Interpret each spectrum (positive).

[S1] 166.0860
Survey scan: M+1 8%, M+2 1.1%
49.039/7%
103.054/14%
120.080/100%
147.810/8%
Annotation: C9H12NO2+; most likely C9H11NO2 as [M+H]+. No structure assigned. Estimated probability 0.91. RT 400 s. CE 50.
Structure candidates for C9H11NO2 [M+H]+, most likely first: Phenylalanine, NC(Cc1ccccc1)C(=O)O 26%; something else 74%
Annotated peaks: 120.080: C8H10N+; 103.054: C8H7+

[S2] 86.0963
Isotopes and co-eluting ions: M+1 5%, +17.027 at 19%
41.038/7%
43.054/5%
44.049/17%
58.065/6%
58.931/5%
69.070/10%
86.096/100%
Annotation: The ion is C5H12N+. Estimated probability 1.00. RT 408 s. CE 50.
Annotated peaks: 86.096: precursor; 69.070: C5H9+; 58.065: C3H8N+; 44.049: C2H6N+; 43.054: C3H7+; 41.038: C3H5+

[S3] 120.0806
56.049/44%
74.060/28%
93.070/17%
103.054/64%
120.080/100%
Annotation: The ion is C8H10N+. Estimated probability 1.00. RT 406 s. CE 50.
Annotated peaks: 120.080: precursor; 103.054: C8H7+; 93.070: C7H9+; 56.049: C3H6N+

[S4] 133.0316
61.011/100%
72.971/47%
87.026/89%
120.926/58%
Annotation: The ion is C5H9O2S+. Estimated probability 0.90. RT 404 s. CE 50.
Annotated peaks: 87.026: C4H7S+; 61.011: C2H5S+

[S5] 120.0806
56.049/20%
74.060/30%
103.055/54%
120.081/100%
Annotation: The ion is C8H10N+. Estimated probability 0.98. RT 401 s. CE 50.
Annotated peaks: 120.081: precursor; 103.055: C8H7+; 56.049: C3H6N+

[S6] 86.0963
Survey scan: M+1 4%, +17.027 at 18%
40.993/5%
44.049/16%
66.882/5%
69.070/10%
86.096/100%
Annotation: The ion is C5H12N+. Possibly formed in the source. Estimated probability 1.00. RT 417 s. CE 50.
Annotated peaks: 86.096: precursor; 69.070: C5H9+; 44.049: C2H6N+

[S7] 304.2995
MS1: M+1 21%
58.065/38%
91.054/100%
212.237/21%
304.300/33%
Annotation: The ion is C21H38N+. Likely class: Benzene and substituted derivatives. Estimated probability 1.00. RT 417 s. CE 50.
Annotated peaks: 304.300: precursor; 212.237: C14H30N+; 91.054: C7H7+; 58.065: C3H8N+

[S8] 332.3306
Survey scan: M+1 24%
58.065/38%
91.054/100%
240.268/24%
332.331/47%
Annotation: The ion is C23H42N+. Likely class: Benzene and substituted derivatives. Estimated probability 1.00. RT 398 s. CE 50.
Annotated peaks: 332.331: precursor; 240.268: C16H34N+; 91.054: C7H7+; 58.065: C3H8N+

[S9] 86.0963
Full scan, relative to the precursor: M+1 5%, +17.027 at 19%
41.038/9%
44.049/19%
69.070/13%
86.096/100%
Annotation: The ion is C5H12N+. Possibly formed in the source. Estimated probability 1.00. RT 398 s. CE 50.
Annotated peaks: 86.096: precursor; 69.070: C5H9+; 44.049: C2H6N+; 41.038: C3H5+

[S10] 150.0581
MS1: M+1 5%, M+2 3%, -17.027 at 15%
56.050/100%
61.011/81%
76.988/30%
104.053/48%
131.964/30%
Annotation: C5H12NO2S+; most likely C5H11NO2S as [M+H]+. No structure assigned. Estimated probability 0.82. RT 402 s. CE 50.
Structure candidates for C5H11NO2S [M+H]+, most likely first: Methionine, CSCCC(N)C(=O)O 32%; something else 68%
Annotated peaks: 104.053: C4H10NS+; 61.011: C2H5S+; 56.050: C3H6N+

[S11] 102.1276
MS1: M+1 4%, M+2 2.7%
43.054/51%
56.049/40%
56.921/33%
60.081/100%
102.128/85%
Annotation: The ion is C6H16N+. Likely class: Organonitrogen compounds. Estimated probability 1.00. RT 401 s. CE 50.
Annotated peaks: 102.128: precursor; 60.081: C3H10N+; 43.054: C3H7+

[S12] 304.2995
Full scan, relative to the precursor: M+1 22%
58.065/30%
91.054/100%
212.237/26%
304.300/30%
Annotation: The ion is C21H38N+. Likely class: Benzene and substituted derivatives. Estimated probability 1.00. RT 404 s. CE 50.
Annotated peaks: 304.300: precursor; 212.237: C14H30N+; 91.054: C7H7+; 58.065: C3H8N+

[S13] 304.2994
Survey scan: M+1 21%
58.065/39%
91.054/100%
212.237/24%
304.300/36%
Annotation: Benzododecinium, CCCCCCCCCCCC[N+](C)(C)Cc1ccccc1 or a close isomer (C21H38N, [M]+). Likely class: Benzene and substituted derivatives. Estimated probability 0.97. RT 413 s. CE 50.
Structure candidates for C21H38N [M]+, most likely first: Benzododecinium, CCCCCCCCCCCC[N+](C)(C)Cc1ccccc1 97%; something else 3%
Annotated peaks: 304.300: precursor; 212.237: C14H30N+; 91.054: C7H7+; 58.065: C3H8N+

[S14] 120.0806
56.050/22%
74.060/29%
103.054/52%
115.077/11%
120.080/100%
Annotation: The ion is C8H10N+. Estimated probability 0.98. RT 411 s. CE 50.
Annotated peaks: 120.080: precursor; 103.054: C8H7+; 56.050: C3H6N+

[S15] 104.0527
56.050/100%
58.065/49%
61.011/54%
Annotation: C4H10NS+; most likely C4H9NS as [M+H]+. No structure assigned. Estimated probability 0.92. RT 414 s. CE 50.
Structure candidates for C4H9NS [M+H]+, most likely first: CSCCC=N (in silico) 17%; 1-(methylsulfanylmethyl)aziridine, CSCN1CC1 10%; N-(methylsulfanylmethyl)ethenamine, C=CNCSC 5%; something else 68%
Annotated peaks: 61.011: C2H5S+; 58.065: C3H8N+; 56.050: C3H6N+

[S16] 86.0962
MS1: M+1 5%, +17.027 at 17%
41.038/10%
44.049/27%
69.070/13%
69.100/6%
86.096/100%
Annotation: The ion is C5H12N+. Possibly formed in the source. Estimated probability 1.00. RT 413 s. CE 50.
Annotated peaks: 86.096: precursor; 69.070: C5H9+; 44.049: C2H6N+; 41.038: C3H5+

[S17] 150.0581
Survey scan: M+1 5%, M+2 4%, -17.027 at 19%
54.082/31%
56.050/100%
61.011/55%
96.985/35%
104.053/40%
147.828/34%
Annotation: C5H12NO2S+; most likely C5H11NO2S as [M+H]+. No structure assigned. Estimated probability 0.95. RT 397 s. CE 50.
Structure candidates for C5H11NO2S [M+H]+, most likely first: Methionine, CSCCC(N)C(=O)O 47%; something else 53%
Annotated peaks: 104.053: C4H10NS+; 61.011: C2H5S+; 56.050: C3H6N+

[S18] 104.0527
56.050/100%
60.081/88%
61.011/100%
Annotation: C4H10NS+; most likely C4H9NS as [M+H]+. No structure assigned. Estimated probability 0.96. RT 406 s. CE 50.
Structure candidates for C4H9NS [M+H]+, most likely first: CSCCC=N (in silico) 14%; 1-(methylsulfanylmethyl)aziridine, CSCN1CC1 8%; N-(methylsulfanylmethyl)ethenamine, C=CNCSC 7%; something else 71%
Annotated peaks: 61.011: C2H5S+; 60.081: C3H10N+; 56.050: C3H6N+

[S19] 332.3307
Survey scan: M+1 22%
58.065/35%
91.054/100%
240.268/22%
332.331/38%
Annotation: The ion is C23H42N+. Likely class: Benzene and substituted derivatives. Estimated probability 1.00. RT 416 s. CE 50.
Annotated peaks: 332.331: precursor; 240.268: C16H34N+; 91.054: C7H7+; 58.065: C3H8N+

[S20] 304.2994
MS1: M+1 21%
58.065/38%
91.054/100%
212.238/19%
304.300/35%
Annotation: The ion is C21H38N+. Likely class: Benzene and substituted derivatives. Estimated probability 1.00. RT 408 s. CE 50.
Annotated peaks: 304.300: precursor; 212.238: C14H30N+; 91.054: C7H7+; 58.065: C3H8N+

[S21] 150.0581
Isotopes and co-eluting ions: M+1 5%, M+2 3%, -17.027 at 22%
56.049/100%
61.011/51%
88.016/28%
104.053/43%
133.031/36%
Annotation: C5H12NO2S+; most likely C5H11NO2S as [M+H]+. No structure assigned. Estimated probability 0.79. RT 411 s. CE 50.
Structure candidates for C5H11NO2S [M+H]+, most likely first: Methionine, CSCCC(N)C(=O)O 32%; something else 68%
Annotated peaks: 133.031: C5H9O2S+; 104.053: C4H10NS+; 61.011: C2H5S+; 56.049: C3H6N+

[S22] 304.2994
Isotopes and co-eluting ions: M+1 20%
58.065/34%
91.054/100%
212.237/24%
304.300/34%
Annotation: The ion is C21H38N+. Likely class: Benzene and substituted derivatives. Estimated probability 1.00. RT 399 s. CE 50.
Annotated peaks: 304.300: precursor; 212.237: C14H30N+; 91.054: C7H7+; 58.065: C3H8N+

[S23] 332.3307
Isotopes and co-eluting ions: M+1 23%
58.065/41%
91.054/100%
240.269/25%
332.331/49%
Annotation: The ion is C23H42N+. Likely class: Benzene and substituted derivatives. Estimated probability 1.00. RT 403 s. CE 50.
Annotated peaks: 332.331: precursor; 240.269: C16H34N+; 91.054: C7H7+; 58.065: C3H8N+

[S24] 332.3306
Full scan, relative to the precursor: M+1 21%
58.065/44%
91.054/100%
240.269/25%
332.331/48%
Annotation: The ion is C23H42N+. Likely class: Benzene and substituted derivatives. Estimated probability 1.00. RT 412 s. CE 50.
Annotated peaks: 332.331: precursor; 240.269: C16H34N+; 91.054: C7H7+; 58.065: C3H8N+

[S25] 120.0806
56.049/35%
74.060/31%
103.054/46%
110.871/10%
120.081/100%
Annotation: The ion is C8H10N+. Estimated probability 0.98. RT 415 s. CE 50.
Annotated peaks: 120.081: precursor; 103.054: C8H7+; 56.049: C3H6N+

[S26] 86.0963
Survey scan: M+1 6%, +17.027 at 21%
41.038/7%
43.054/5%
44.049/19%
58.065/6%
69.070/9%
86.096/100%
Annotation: The ion is C5H12N+. Estimated probability 1.00. RT 403 s. CE 50.
Annotated peaks: 86.096: precursor; 69.070: C5H9+; 58.065: C3H8N+; 44.049: C2H6N+; 43.054: C3H7+; 41.038: C3H5+

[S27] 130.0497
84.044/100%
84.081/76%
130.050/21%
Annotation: The ion is C5H8NO3+. Estimated probability 0.99. RT 415 s. CE 50.
Structure candidates for C5H7NO3 [M+H]+, most likely first: Pyroglutamic acid, O=C1CCC(C(=O)O)N1 18%; something else 82%
Annotated peaks: 130.050: precursor; 84.044: C4H6NO+

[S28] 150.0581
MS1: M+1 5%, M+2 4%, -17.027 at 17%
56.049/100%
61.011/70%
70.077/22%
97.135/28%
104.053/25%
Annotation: C5H12NO2S+; most likely C5H11NO2S as [M+H]+. No structure assigned. Estimated probability 0.82. RT 406 s. CE 50.
Structure candidates for C5H11NO2S [M+H]+, most likely first: Methionine, CSCCC(N)C(=O)O 32%; something else 68%
Annotated peaks: 104.053: C4H10NS+; 61.011: C2H5S+; 56.049: C3H6N+

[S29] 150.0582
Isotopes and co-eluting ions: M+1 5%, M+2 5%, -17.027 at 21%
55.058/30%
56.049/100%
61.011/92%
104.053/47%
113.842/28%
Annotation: C5H12NO2S+; most likely C5H11NO2S as [M+H]+. No structure assigned. Estimated probability 0.81. RT 415 s. CE 50.
Structure candidates for C5H11NO2S [M+H]+, most likely first: Methionine, CSCCC(N)C(=O)O 32%; something else 68%
Annotated peaks: 104.053: C4H10NS+; 61.011: C2H5S+; 56.049: C3H6N+

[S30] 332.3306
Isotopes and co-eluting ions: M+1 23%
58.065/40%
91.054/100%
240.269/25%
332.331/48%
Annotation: The ion is C23H42N+. Likely class: Benzene and substituted derivatives. Estimated probability 1.00. RT 407 s. CE 50.
Annotated peaks: 332.331: precursor; 240.269: C16H34N+; 91.054: C7H7+; 58.065: C3H8N+

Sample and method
Acquired on: Thermo Orbitrap Exploris 240
Run type: blank
Run details: material: Bacterial cells
Project: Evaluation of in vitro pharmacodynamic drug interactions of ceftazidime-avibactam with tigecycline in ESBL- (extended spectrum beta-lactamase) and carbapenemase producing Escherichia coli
